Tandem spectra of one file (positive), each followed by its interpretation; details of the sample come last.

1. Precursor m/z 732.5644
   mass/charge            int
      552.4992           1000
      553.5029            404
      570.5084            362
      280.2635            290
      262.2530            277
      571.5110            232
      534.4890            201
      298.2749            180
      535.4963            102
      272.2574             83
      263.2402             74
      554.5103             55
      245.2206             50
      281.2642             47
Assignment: Ion C40H78NO10+, likely [M+H]+ of C40H77NO10; structure open. Confidence 0.99. Eluted at 9.6 min.
Peak formulas, by exact mass: 571.5110 C38H67O3+ | 570.5084 C34H68NO5+ | 554.5103 C34H68NO4+ | 552.4992 C34H66NO4+ | 534.4890 C34H64NO3+ | 298.2749 C18H36NO2+ | 280.2635 C18H34NO+ | 272.2574 C16H34NO2+ | 262.2530 C18H32N+

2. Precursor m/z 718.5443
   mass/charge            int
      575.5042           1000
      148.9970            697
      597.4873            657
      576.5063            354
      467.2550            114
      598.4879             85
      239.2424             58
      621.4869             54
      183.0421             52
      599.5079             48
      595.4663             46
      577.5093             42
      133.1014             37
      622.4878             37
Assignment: Composition C39H77NO8P+; not identified further. Confidence 0.93. Eluted at 10.6 min.
Peak formulas, by exact mass: 595.4663 C32H68O7P+ | 575.5042 C37H67O4+ | 183.0421 C5H12O5P+

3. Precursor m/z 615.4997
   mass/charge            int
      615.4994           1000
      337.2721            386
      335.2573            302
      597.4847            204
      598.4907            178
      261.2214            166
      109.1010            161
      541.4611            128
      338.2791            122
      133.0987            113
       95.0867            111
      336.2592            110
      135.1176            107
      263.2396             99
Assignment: Best ion formula, uncertain: C39H67O5+. Eluted at 9.9 min.
Peak formulas, by exact mass: 615.4994 C39H67O5+ precursor | 598.4907 C39H66O4+• | 597.4847 C39H65O4+ | 541.4611 C36H61O3+ | 337.2721 C21H37O3+ | 335.2573 C21H35O3+ | 261.2214 C18H29O+ | 135.1176 C10H15+ | 109.1010 C8H13+

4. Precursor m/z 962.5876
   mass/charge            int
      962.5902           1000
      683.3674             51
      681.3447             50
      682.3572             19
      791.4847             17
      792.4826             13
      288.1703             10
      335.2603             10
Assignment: Unknown. Eluted at 9.9 min.

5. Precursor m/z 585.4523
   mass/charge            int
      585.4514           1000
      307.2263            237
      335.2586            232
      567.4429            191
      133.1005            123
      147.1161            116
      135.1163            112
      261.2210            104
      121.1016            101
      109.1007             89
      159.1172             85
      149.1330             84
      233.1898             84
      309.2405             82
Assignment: Composition C37H61O5+; not identified further. Confidence 1.00. Eluted at 9.7 min.
Peak formulas, by exact mass: 585.4514 C37H61O5+ precursor | 567.4429 C37H59O4+ | 335.2586 C21H35O3+ | 309.2405 C19H33O3+ | 307.2263 C19H31O3+ | 261.2210 C18H29O+ | 233.1898 C16H25O+ | 159.1172 C12H15+ | 149.1330 C11H17+ | 147.1161 C11H15+ | 135.1163 C10H15+ | 133.1005 C10H13+ | 121.1016 C9H13+ | 109.1007 C8H13+

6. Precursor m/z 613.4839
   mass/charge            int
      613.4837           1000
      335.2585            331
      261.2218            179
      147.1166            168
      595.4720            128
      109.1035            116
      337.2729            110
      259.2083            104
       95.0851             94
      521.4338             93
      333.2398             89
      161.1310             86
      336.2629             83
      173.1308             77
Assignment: Ion C39H65O5+, likely [M+H]+ of C39H64O5; structure open. Confidence 0.94. Eluted at 10.1 min.
Peak formulas, by exact mass: 613.4837 C39H65O5+ precursor | 595.4720 C39H63O4+ | 521.4338 C36H57O2+ | 337.2729 C21H37O3+ | 335.2585 C21H35O3+ | 333.2398 C21H33O3+ | 261.2218 C18H29O+ | 147.1166 C11H15+ | 95.0851 C7H11+

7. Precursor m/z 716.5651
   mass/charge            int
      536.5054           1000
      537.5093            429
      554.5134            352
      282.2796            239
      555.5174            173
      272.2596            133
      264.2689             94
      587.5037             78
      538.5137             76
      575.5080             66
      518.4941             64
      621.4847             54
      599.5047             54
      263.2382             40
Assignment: Ion C40H78NO9+, likely [M+H]+ of C40H77NO9; structure open. Confidence 0.98. Eluted at 10.1 min.
Peak formulas, by exact mass: 599.5047 C39H67O4+ | 587.5037 C38H67O4+ | 554.5134 C34H68NO4+ | 536.5054 C34H66NO3+ | 518.4941 C34H64NO2+ | 282.2796 C18H36NO+ | 272.2596 C16H34NO2+ | 264.2689 C18H34N+

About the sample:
Source given for the study: food metagenome
Instrument: maXis
Sample: food category: food_source_plant; method: C18 reverse phase UHPLC, ESI positive, Bruker maXis impact HD; setting: solid material, frozen; extract: ethanol-water (19:1); material: Collards_raw
Title: GFOP - Food - Beverage - Data set 1
Keywords: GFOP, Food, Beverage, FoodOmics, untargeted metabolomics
